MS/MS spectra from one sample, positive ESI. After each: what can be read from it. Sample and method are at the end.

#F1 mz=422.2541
93.0701[5] = C7H9+
94.0653[22]
95.0685[9]
119.0856[6] = C9H11+
135.0806[38] = C9H11O+
142.0266[8]
179.1069[100] = C11H15O2+
223.1329[24] = C13H19O3+
262.2532[11] = C18H32N+
263.2567[75]
267.1596[6] = C15H23O4+
281.2676[8]
387.1775[12]
405.1882[7]
Assignment: Composition C23H36NO6+; not identified further. Class: Benzene and substituted derivatives. (p = 0.98). Retention 488 s.

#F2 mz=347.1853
107.0857[17] = C8H11+
119.0856[11] = C9H11+
151.0755[13] = C9H11O2+
153.0912[12] = C9H13O2+
165.0911[13] = C10H13O2+
191.1068[12] = C12H15O2+
203.1432[15] = C14H19O+
247.1698[14] = C16H23O2+
249.1489[14] = C15H21O3+ loss of C5H6O2
283.1705[12] = C19H23O2+ loss of CH2O2 + H2O
285.1494[11] = C18H21O3+ loss of C2H6O2
301.1809[13] = C19H25O3+ loss of CH2O2
329.1753[20] = C20H25O4+ loss of H2O
347.1848[100] = C20H27O5+ precursor
Assignment: Best ion formula, uncertain: C20H27O5+. (p = 0.72). Retention 489 s.

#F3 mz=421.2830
80.0497[8] = C5H6N+
81.0701[4] = C6H9+
91.0543[6] = C7H7+
93.0700[5] = C7H9+
94.0653[38] = C6H8N+
96.0809[4] = C6H10N+
105.0700[5] = C8H9+
119.0857[7] = C9H11+
133.1013[5]
142.0266[10] = C2H9NO4P+
245.2268[6] = C18H29+
262.2533[100] = C18H32N+
280.2639[11] = C18H34NO+
360.2301[4] = C18H35NO4P+ loss of C2H7NO
Assignment: C20H42N2O5P+; most likely C20H41N2O5P as [M+H]+. No structure assigned. (p = 0.98). Retention 487 s.
Chance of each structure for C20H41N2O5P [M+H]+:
  CCCCCCCCCC=CCCC=CC(O)C(N)COP(=O)(O)OCCN (in silico), p=16%
  not listed, p=84%

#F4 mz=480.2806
81.0701[10] = C6H9+
87.0442[4] = C4H7O2+
89.0599[16] = C4H9O2+
95.0493[4]
99.0442[100] = C5H7O2+
99.0806[6] = C6H11O+
107.0857[4] = C8H11+
133.0861[20]
143.1069[4]
215.1281[5] = C11H19O4+
259.1548[3]
303.1808[8] = C15H27O6+
313.1649[8]
445.2280[5]
Assignment: C22H42NO10+; most likely C22H38O10 as [M+NH4]+. No structure assigned. (p = 0.94). Retention 485 s.

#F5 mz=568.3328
81.0701[5] = C6H9+
87.0443[5] = C4H7O2+
89.0599[25] = C4H9O2+
99.0442[100] = C5H7O2+
99.0806[5] = C6H11O+
133.0861[34]
143.0705[5] = C7H11O3+
231.1231[3]
231.1588[4]
303.1806[12] = C15H27O6+
401.2180[10]
Assignment: C26H50NO12+; most likely C26H46O12 as [M+NH4]+. No structure assigned. (p = 0.98). Retention 487 s.

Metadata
Source given for the study: Ocean Environmental Samples
Instrument: Q Exactive
Method: Q Exactive
Project: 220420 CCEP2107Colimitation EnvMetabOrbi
